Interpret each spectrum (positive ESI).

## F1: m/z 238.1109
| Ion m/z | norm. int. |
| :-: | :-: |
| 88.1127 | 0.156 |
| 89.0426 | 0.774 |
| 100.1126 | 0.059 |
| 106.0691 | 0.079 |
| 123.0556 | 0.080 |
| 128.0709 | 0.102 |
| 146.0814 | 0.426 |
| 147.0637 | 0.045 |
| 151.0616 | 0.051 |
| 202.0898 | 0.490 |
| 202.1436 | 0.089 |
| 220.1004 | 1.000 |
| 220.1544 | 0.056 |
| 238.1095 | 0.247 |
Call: Likely formula C9H19NO4S ([M+H]+, ion C9H20NO4S+). Likely class: Organooxygen compounds. (p = 0.98). Retention 32 s.
Peaks: 88.1127 = C5H14N+ | 89.0426 = C4H9S+ | 100.1126 = C6H14N+ | 106.0691 = C4H12NS+ | 128.0709 = C6H10NO2+ | 146.0814 = C6H12NO3+ loss of C3H8OS | 202.0898 = C9H16NO2S+ loss of 2 H2O | 220.1004 = C9H18NO3S+ loss of H2O | 238.1095 = precursor
Chance of each structure for C9H19NO4S [M+H]+: CSCCCNCC(=O)C(O)C(O)CO (in silico) 0.19 | other 0.81

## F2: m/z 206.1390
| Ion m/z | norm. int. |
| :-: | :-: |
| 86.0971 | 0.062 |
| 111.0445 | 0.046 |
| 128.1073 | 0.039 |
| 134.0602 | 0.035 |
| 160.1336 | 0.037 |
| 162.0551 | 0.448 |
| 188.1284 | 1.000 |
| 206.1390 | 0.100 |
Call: Likely formula C9H19NO4 ([M+H]+, ion C9H20NO4+). (p = 0.93). Retention 31 s.
Peaks: 86.0971 = C5H12N+ | 111.0445 = C6H7O2+ loss of C3H13NO2 | 188.1284 = C9H18NO3+ loss of H2O | 206.1390 = precursor
Chance of each structure for C9H19NO4 [M+H]+: 1-butylpiperidine-2,3,4,5-tetrol, CCCCN1CC(O)C(O)C(O)C1O 0.13 | other 0.87

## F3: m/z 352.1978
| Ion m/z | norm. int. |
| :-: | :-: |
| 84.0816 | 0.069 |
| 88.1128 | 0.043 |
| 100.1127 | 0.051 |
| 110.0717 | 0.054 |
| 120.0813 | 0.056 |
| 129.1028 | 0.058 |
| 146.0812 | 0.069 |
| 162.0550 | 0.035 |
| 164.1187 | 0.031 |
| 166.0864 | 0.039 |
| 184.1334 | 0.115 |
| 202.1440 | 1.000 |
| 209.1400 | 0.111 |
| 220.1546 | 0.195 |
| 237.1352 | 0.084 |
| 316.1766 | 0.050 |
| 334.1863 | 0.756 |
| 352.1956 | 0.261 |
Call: Likely formula C15H29NO8 ([M+H]+, ion C15H30NO8+). (p = 0.94). Retention 46 s.
Peaks: 84.0816 = C5H10N+ | 88.1128 = C5H14N+ | 100.1127 = C6H14N+ | 120.0813 = C8H10N+ | 146.0812 = C6H12NO3+ | 184.1334 = C10H18NO2+ | 202.1440 = C10H20NO3+ | 220.1546 = C10H22NO4+ | 316.1766 = C15H26NO6+ loss of 2 H2O | 334.1863 = C15H28NO7+ loss of H2O | 352.1956 = precursor

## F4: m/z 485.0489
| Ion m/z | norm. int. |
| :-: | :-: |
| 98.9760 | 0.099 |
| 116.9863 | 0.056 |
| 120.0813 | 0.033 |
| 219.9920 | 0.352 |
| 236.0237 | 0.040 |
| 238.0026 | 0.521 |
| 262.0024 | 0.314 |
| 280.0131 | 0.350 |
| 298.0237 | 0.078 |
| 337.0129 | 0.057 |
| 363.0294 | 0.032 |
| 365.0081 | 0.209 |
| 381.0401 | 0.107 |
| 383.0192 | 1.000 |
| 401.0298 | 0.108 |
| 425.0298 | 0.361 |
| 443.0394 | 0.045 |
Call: Not annotated. Retention 44 s.

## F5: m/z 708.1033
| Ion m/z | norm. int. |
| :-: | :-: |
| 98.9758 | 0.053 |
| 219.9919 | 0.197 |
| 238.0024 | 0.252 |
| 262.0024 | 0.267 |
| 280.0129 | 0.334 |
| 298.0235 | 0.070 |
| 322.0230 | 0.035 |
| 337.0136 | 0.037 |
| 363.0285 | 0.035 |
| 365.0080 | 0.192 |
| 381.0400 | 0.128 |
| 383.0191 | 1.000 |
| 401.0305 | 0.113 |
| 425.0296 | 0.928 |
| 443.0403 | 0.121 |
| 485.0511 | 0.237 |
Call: Unknown. Retention 48 s.

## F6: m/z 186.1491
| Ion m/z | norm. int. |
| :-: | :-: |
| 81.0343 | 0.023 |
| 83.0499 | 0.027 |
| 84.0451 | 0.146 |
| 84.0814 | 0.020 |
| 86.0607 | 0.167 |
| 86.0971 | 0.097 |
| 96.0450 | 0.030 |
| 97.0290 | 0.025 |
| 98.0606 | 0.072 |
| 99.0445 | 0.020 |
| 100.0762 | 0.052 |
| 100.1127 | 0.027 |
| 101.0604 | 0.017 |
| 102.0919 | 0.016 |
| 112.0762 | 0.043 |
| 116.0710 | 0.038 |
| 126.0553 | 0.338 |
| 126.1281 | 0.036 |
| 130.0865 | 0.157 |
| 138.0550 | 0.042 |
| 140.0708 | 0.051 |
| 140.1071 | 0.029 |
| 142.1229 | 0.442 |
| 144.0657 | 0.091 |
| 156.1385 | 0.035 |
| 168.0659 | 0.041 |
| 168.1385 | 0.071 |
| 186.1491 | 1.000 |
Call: Composition C10H20NO2+; not identified further. (p = 0.97). Retention 42 s.
Peaks: 81.0343 = C5H5O+ | 83.0499 = C5H7O+ | 84.0451 = C4H6NO+ | 84.0814 = C5H10N+ | 86.0607 = C4H8NO+ | 86.0971 = C5H12N+ | 96.0450 = C5H6NO+ loss of C5H14O | 97.0290 = C5H5O2+ loss of C5H15N | 98.0606 = C5H8NO+ loss of C5H12O | 99.0445 = C5H7O2+ loss of C5H13N | 100.0762 = C5H10NO+ loss of C5H10O | 100.1127 = C6H14N+ loss of C4H6O2 | 112.0762 = C6H10NO+ loss of C4H10O | 116.0710 = C5H10NO2+ loss of C5H10 | 126.1281 = C8H16N+ loss of C2H4O2 | 130.0865 = C6H12NO2+ loss of C4H8 | 140.1071 = C8H14NO+ loss of C2H6O | 142.1229 = C8H16NO+ loss of C2H4O | 156.1385 = C9H18NO+ loss of CH2O | 168.1385 = C10H18NO+ loss of H2O | 186.1491 = precursor

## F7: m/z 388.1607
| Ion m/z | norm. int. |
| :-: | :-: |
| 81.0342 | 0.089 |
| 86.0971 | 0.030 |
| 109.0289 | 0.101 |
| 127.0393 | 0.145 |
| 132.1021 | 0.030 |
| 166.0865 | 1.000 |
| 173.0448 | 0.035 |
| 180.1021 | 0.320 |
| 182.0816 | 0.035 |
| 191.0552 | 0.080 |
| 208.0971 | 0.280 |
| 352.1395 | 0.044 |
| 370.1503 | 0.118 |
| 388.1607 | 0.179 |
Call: Composition C17H26NO9+; not identified further. (p = 0.97). Retention 28 s.
Peaks: 81.0342 = C5H5O+ | 109.0289 = C6H5O2+ | 127.0393 = C6H7O3+ | 166.0865 = C9H12NO2+ | 180.1021 = C10H14NO2+ | 191.0552 = C7H11O6+ | 208.0971 = C11H14NO3+ | 352.1395 = C17H22NO7+ loss of 2 H2O | 370.1503 = C17H24NO8+ loss of H2O | 388.1607 = precursor

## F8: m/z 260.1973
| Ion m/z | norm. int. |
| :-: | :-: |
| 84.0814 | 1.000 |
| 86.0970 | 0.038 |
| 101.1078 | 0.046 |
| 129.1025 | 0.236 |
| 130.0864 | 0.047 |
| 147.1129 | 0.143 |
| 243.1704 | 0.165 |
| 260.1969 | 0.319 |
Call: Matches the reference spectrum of H-Lys-Leu-OH. Formula C12H25N3O3, ion [M+H]+, structure C(CCCN)C(N)C(=O)NC(CC(C)C)C(=O)O. Ambiguous: Lysyl-Isoleucine (CCC(C)C(NC(=O)C(N)CCCCN)C(=O)O) fits too. Class: Organic acids and derivatives / Carboxylic acids and derivatives. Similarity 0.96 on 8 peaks. Retention 26 s.
Peaks: 84.0814 = C5H10N+ | 86.0970 = C5H12N+ | 101.1078 = C5H13N2+ | 129.1025 = C6H13N2O+ | 130.0864 = C6H12NO2+ | 147.1129 = C6H15N2O2+ | 243.1704 = C12H23N2O3+ loss of NH3 | 260.1969 = precursor

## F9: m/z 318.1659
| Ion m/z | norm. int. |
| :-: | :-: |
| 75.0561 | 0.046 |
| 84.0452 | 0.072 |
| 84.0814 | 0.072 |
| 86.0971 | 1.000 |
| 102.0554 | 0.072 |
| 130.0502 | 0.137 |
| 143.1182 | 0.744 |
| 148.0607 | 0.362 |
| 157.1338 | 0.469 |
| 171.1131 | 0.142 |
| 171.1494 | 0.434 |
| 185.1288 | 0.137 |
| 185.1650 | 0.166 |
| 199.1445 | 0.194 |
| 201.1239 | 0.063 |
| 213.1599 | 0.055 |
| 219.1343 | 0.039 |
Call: Likely formula C13H23N3O6 ([M+H]+, ion C13H24N3O6+). Likely class: Polypeptides. (p = 0.97). Retention 50 s.
Peaks: 75.0561 = C2H7N2O+ | 84.0452 = C4H6NO+ | 84.0814 = C5H10N+ | 86.0971 = C5H12N+ | 102.0554 = C4H8NO2+ | 130.0502 = C5H8NO3+ | 143.1182 = C7H15N2O+ | 148.0607 = C5H10NO4+ | 157.1338 = C8H17N2O+ | 171.1131 = C8H15N2O2+ | 171.1494 = C9H19N2O+ | 185.1288 = C9H17N2O2+ | 185.1650 = C10H21N2O+ | 199.1445 = C10H19N2O2+ | 201.1239 = C9H17N2O3+ | 213.1599 = C11H21N2O2+

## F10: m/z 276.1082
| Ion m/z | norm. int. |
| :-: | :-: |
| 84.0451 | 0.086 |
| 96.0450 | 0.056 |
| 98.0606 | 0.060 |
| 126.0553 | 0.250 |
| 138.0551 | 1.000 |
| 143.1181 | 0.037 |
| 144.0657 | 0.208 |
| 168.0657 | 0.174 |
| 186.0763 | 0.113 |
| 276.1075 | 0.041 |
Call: Composition C11H18NO7+; not identified further. Likely class: Organooxygen compounds. (p = 1.00). Retention 33 s.
Peaks: 84.0451 = C4H6NO+ | 96.0450 = C5H6NO+ | 98.0606 = C5H8NO+ | 126.0553 = C6H8NO2+ | 138.0551 = C7H8NO2+ | 144.0657 = C6H10NO3+ | 168.0657 = C8H10NO3+ | 186.0763 = C8H12NO4+ loss of C3H6O3 | 276.1075 = precursor

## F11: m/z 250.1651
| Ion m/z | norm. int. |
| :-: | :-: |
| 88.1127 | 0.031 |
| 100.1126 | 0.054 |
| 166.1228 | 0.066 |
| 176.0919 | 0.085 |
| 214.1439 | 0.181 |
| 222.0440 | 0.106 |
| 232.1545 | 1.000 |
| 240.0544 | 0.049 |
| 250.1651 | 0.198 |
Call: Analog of *NC(C=O)C(O)C(O)C(O)CO with * = one 10:1 alkyl chain; mass difference -68.0626, -C5H8. Likely C11H23NO5, observed as [M+H]+. The formula is firmer than the structure. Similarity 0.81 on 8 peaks. Retention 45 s.
Peaks: 88.1127 = C5H14N+ | 100.1126 = C6H14N+ | 166.1228 = C10H16NO+ loss of CH8O4 | 176.0919 = C7H14NO4+ loss of C4H10O | 214.1439 = C11H20NO3+ loss of 2 H2O | 232.1545 = C11H22NO4+ loss of H2O | 250.1651 = precursor

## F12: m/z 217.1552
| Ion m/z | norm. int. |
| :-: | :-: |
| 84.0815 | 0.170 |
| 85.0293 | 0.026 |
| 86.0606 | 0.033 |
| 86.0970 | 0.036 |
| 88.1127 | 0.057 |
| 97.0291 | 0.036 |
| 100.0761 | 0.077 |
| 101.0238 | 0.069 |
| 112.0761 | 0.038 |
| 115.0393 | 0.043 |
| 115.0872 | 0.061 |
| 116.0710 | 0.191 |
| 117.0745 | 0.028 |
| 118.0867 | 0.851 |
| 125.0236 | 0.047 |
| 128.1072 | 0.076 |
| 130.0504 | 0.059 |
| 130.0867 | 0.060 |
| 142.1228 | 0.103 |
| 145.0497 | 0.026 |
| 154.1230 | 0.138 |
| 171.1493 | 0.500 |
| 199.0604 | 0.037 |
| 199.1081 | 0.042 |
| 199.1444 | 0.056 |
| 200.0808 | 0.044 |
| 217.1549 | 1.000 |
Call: Likely formula C10H20N2O3 ([M+H]+, ion C10H21N2O3+). Likely class: Carboxylic acids and derivatives. (p = 0.97). Retention 39 s.
Peaks: 84.0815 = C5H10N+ | 86.0970 = C5H12N+ | 88.1127 = C5H14N+ | 97.0291 = C5H5O2+ | 100.0761 = C5H10NO+ | 101.0238 = C4H5O3+ | 112.0761 = C6H10NO+ | 115.0393 = C5H7O3+ | 115.0872 = C5H11N2O+ | 116.0710 = C5H10NO2+ | 118.0867 = C5H12NO2+ loss of C5H9NO | 128.1072 = C7H14NO+ loss of C3H7NO2 | 130.0504 = C5H8NO3+ loss of C5H13N | 130.0867 = C6H12NO2+ loss of C4H9NO | 142.1228 = C8H16NO+ loss of C2H5NO2 | 154.1230 = C9H16NO+ loss of CH5NO2 | 171.1493 = C9H19N2O+ loss of CH2O2 | 199.1444 = C10H19N2O2+ loss of H2O | 217.1549 = precursor

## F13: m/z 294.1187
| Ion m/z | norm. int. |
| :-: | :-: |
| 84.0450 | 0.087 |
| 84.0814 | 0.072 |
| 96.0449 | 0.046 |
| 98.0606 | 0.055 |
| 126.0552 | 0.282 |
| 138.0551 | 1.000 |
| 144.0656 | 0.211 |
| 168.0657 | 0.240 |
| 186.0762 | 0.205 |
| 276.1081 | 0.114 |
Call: [M+H]+ of N-Acetylmuramic Acid (C11H19NO8); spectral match. CC(=O)NC1C(O)OC(CO)C(O)C1OC(C)C(=O)O. Class: Organic oxygen compounds > Organooxygen compounds. Retention 33 s.
Peaks: 84.0450 = C4H6NO+ | 96.0449 = C5H6NO+ | 98.0606 = C5H8NO+ | 126.0552 = C6H8NO2+ | 138.0551 = C7H8NO2+ | 144.0656 = C6H10NO3+ | 168.0657 = C8H10NO3+ | 186.0762 = C8H12NO4+ | 276.1081 = C11H18NO7+ loss of H2O

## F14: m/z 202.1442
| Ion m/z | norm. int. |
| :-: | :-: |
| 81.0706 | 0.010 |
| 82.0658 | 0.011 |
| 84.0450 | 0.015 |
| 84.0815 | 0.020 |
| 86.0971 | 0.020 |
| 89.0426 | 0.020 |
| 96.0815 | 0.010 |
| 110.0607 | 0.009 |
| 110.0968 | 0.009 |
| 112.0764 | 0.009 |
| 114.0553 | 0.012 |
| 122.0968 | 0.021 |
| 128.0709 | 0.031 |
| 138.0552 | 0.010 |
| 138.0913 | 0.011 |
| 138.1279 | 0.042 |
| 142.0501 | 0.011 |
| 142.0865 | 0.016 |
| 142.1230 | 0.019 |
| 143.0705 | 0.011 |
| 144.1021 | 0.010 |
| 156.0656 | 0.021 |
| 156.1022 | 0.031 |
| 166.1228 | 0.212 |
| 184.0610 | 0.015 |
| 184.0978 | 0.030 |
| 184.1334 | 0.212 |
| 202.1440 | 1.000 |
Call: Likely formula C10H19NO3 ([M+H]+, ion C10H20NO3+). (p = 0.90). Retention 30 s.
Peaks: 81.0706 = C6H9+ | 82.0658 = C5H8N+ | 84.0450 = C4H6NO+ | 84.0815 = C5H10N+ | 86.0971 = C5H12N+ | 96.0815 = C6H10N+ | 110.0607 = C6H8NO+ loss of C4H12O2 | 110.0968 = C7H12N+ loss of C3H8O3 | 112.0764 = C6H10NO+ loss of C4H10O2 | 114.0553 = C5H8NO2+ loss of C5H12O | 122.0968 = C8H12N+ loss of C2H8O3 | 128.0709 = C6H10NO2+ loss of C4H10O | 138.0913 = C8H12NO+ loss of C2H8O2 | 138.1279 = C9H16N+ loss of CH2O2 + H2O | 142.0865 = C7H12NO2+ loss of C3H8O | 142.1230 = C8H16NO+ loss of C2H4O2 | 143.0705 = C7H11O3+ loss of C3H9N | 144.1021 = C7H14NO2+ loss of C3H6O | 156.1022 = C8H14NO2+ loss of C2H6O | 166.1228 = C10H16NO+ loss of 2 H2O | 184.1334 = C10H18NO2+ loss of H2O | 202.1440 = precursor

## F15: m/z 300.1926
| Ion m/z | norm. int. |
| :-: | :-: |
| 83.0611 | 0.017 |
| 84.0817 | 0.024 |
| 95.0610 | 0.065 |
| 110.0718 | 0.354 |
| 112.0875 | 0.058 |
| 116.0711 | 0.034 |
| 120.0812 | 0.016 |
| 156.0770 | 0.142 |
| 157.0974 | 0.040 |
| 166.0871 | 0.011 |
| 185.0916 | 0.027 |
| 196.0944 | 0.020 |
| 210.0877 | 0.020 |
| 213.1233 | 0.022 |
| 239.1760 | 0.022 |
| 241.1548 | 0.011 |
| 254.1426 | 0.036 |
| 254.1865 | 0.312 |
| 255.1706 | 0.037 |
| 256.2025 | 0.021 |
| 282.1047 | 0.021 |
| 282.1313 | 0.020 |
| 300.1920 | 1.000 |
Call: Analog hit: a known compound | CCCCCC(C)NC(Cc1cnc[nH]1)C(=O)O | [M+H]+ | delta +46.0055 | +CH2O2. Formula C14H25N3O4, [M+H]+. Treat the relationship as a lead only. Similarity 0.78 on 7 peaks. Retention 46 s.
Peaks: 83.0611 = C4H7N2+ | 95.0610 = C5H7N2+ | 110.0718 = C5H8N3+ | 112.0875 = C5H10N3+ | 156.0770 = C6H10N3O2+ | 254.1865 = C13H24N3O2+ loss of CH2O2 | 256.2025 = C13H26N3O2+ loss of CO2 | 300.1920 = precursor

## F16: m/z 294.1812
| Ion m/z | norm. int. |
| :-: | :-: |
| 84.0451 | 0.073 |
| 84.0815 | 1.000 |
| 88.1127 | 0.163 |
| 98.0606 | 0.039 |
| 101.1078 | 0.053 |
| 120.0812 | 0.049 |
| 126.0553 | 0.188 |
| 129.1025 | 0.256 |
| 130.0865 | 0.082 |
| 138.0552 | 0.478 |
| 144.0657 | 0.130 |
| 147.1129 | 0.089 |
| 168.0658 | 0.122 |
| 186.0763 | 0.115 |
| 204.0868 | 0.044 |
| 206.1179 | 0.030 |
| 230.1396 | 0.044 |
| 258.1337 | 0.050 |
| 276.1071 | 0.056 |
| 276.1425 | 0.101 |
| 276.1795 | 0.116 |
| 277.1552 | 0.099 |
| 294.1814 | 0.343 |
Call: Composition C15H24N3O3+; not identified further. Likely class: Carboxylic acids and derivatives. (p = 1.00). Retention 38 s.
Peaks: 84.0451 = C4H6NO+ | 84.0815 = C5H10N+ | 88.1127 = C5H14N+ | 101.1078 = C5H13N2+ | 120.0812 = C8H10N+ | 126.0553 = C6H8NO2+ | 129.1025 = C6H13N2O+ | 130.0865 = C6H12NO2+ | 138.0552 = C7H8NO2+ | 144.0657 = C6H10NO3+ | 147.1129 = C6H15N2O2+ | 168.0658 = C8H10NO3+ | 277.1552 = C15H21N2O3+ loss of NH3 | 294.1814 = precursor

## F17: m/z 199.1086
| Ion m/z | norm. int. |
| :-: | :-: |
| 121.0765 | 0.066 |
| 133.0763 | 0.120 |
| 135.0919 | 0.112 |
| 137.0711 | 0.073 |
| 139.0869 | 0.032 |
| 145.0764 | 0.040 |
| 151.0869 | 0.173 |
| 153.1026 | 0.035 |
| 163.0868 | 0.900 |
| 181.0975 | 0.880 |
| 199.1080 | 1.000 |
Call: Composition C9H15N2O3+; not identified further. Likely class: Diazines. (p = 1.00). Retention 45 s.
Peaks: 121.0765 = C7H9N2+ loss of C2H6O3 | 133.0763 = C8H9N2+ loss of CH6O3 | 135.0919 = C8H11N2+ loss of CH2O2 + H2O | 137.0711 = C7H9N2O+ loss of C2H6O2 | 145.0764 = C9H9N2+ loss of 3 H2O | 151.0869 = C8H11N2O+ loss of CH4O2 | 163.0868 = C9H11N2O+ loss of 2 H2O | 181.0975 = C9H13N2O2+ loss of H2O | 199.1080 = precursor

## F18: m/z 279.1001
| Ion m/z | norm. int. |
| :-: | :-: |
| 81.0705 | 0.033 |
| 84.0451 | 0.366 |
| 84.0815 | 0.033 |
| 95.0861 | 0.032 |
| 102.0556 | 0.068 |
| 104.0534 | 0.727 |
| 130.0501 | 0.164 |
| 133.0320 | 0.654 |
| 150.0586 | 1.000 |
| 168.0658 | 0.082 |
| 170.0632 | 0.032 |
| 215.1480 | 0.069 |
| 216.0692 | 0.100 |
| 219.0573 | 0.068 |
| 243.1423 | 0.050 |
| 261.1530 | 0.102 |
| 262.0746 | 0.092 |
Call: Neutral formula C10H18N2O5S ([M+H]+); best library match gamma-Glutamylmethionine, SMILES CSCCC(NC(=O)CCC(N)C(=O)O)C(=O)O. (Organic acids and derivatives / Carboxylic acids and derivatives). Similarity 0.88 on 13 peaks. Retention 45 s.
Peaks: 84.0451 = C4H6NO+ | 102.0556 = C4H8NO2+ (piece *CCC(N)C(=O)O) | 104.0534 = C4H10NS+ | 130.0501 = C5H8NO3+ (piece *C(=O)CCC(N)C(=O)O) | 133.0320 = C5H9O2S+ (piece *C(CCSC)C(=O)O) | 150.0586 = C5H12NO2S+ (piece *NC(CCSC)C(=O)O) | 168.0658 = C8H10NO3+ | 170.0632 = C8H12NOS+ | 216.0692 = C9H14NO3S+ loss of CH5NO2 | 262.0746 = C10H16NO5S+ loss of NH3

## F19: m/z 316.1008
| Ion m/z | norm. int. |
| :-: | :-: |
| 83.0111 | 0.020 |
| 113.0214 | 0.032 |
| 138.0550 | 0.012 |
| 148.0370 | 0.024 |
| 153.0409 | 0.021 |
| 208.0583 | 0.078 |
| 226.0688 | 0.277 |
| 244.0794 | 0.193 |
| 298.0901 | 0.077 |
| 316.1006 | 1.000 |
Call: Neutral formula C11H19NO8 ([M+Na]+); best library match N-Acetylmuramic Acid, SMILES CC(=O)NC1C(O)OC(CO)C(O)C1OC(C)C(=O)O. Belongs to Organooxygen compounds. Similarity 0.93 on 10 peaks. Retention 27 s.
Peaks: 83.0111 = C2H4NaO2+ | 113.0214 = C3H6NaO3+ | 138.0550 = C7H8NO2+ | 148.0370 = C6H7NNaO2+ | 208.0583 = C8H11NNaO4+ | 226.0688 = C8H13NNaO5+ loss of C3H6O3 | 244.0794 = C8H15NNaO6+ loss of C3H4O2 | 298.0901 = C11H17NNaO7+ loss of H2O | 316.1006 = precursor

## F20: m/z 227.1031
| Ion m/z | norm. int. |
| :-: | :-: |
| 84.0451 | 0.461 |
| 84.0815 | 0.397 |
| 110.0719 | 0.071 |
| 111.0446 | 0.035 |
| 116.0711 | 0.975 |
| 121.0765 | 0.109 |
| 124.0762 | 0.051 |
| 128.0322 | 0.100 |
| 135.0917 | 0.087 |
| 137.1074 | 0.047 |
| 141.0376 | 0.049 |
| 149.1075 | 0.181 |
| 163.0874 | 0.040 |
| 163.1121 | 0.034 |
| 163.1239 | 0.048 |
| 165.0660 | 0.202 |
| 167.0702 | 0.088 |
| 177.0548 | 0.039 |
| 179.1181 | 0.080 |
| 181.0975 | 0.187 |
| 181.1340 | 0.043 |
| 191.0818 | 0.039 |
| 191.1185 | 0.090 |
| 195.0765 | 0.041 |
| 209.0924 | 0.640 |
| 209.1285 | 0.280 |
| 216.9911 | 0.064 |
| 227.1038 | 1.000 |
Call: Best ion formula, uncertain: C10H15N2O4+. This ion alone may not settle the call. (p = 0.87). Retention 27 s.
Peaks: 84.0451 = C4H6NO+ | 84.0815 = C5H10N+ | 116.0711 = C5H10NO2+ | 121.0765 = C7H9N2+ | 124.0762 = C7H10NO+ | 135.0917 = C8H11N2+ loss of C2H4O4 | 137.1074 = C8H13N2+ loss of C2H2O4 | 149.1075 = C9H13N2+ loss of CH2O4 | 163.0874 = C9H11N2O+ loss of CH2O2 + H2O | 165.0660 = C8H9N2O2+ loss of C2H6O2 | 167.0702 = C9H11O3+ loss of CH4N2O | 181.0975 = C9H13N2O2+ loss of CH2O2 | 191.0818 = C10H11N2O2+ loss of 2 H2O | 195.0765 = C9H11N2O3+ loss of CH4O | 209.0924 = C10H13N2O3+ loss of H2O | 227.1038 = precursor

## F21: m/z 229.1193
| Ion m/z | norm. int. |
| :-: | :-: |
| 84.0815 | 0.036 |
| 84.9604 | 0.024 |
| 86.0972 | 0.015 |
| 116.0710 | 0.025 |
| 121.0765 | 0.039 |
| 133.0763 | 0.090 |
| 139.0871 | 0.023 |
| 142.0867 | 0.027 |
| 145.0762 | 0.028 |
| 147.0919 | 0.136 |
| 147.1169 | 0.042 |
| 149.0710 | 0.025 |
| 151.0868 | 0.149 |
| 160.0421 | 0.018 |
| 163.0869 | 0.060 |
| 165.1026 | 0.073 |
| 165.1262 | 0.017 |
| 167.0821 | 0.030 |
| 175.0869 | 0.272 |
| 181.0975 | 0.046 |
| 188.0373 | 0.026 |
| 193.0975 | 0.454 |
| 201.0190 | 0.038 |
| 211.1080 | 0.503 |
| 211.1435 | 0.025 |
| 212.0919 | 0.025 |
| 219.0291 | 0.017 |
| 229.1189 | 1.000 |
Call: Likely formula C10H16N2O4 ([M+H]+, ion C10H17N2O4+). Likely class: Diazines. (p = 0.99). Retention 34 s.
Peaks: 84.0815 = C5H10N+ | 116.0710 = C5H10NO2+ | 121.0765 = C7H9N2+ | 133.0763 = C8H9N2+ loss of C2H8O4 | 139.0871 = C7H11N2O+ loss of C3H6O3 | 142.0867 = C7H12NO2+ loss of C3H5NO2 | 145.0762 = C9H9N2+ loss of CH8O4 | 147.0919 = C9H11N2+ loss of CH6O4 | 149.0710 = C8H9N2O+ loss of C2H8O3 | 151.0868 = C8H11N2O+ loss of C2H6O3 | 163.0869 = C9H11N2O+ loss of CH6O3 | 165.1026 = C9H13N2O+ loss of CH2O2 + H2O | 167.0821 = C8H11N2O2+ loss of C2H6O2 | 175.0869 = C10H11N2O+ loss of 3 H2O | 181.0975 = C9H13N2O2+ loss of CH4O2 | 193.0975 = C10H13N2O2+ loss of 2 H2O | 211.1080 = C10H15N2O3+ loss of H2O | 212.0919 = C10H14NO4+ loss of NH3 | 229.1189 = precursor

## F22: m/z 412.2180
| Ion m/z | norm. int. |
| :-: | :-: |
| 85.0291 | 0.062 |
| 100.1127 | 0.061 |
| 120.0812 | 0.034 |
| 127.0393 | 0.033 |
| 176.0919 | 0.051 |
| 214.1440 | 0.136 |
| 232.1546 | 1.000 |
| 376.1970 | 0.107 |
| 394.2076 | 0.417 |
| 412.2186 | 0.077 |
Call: Best ion formula, uncertain: C17H34NO10+. Likely class: Organooxygen compounds. (p = 0.82). Retention 43 s.
Peaks: 85.0291 = C4H5O2+ | 100.1127 = C6H14N+ | 176.0919 = C7H14NO4+ | 214.1440 = C11H20NO3+ | 232.1546 = C11H22NO4+ | 376.1970 = C17H30NO8+ loss of 2 H2O | 394.2076 = C17H32NO9+ loss of H2O | 412.2186 = precursor

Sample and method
Organism or sample type: Mus musculus
MS platform: Q Exactive
Preparation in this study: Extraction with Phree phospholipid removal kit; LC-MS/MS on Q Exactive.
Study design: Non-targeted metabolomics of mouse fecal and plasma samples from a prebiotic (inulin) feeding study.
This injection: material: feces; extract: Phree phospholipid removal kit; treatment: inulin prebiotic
Dataset: Plasma and Fecal Samples
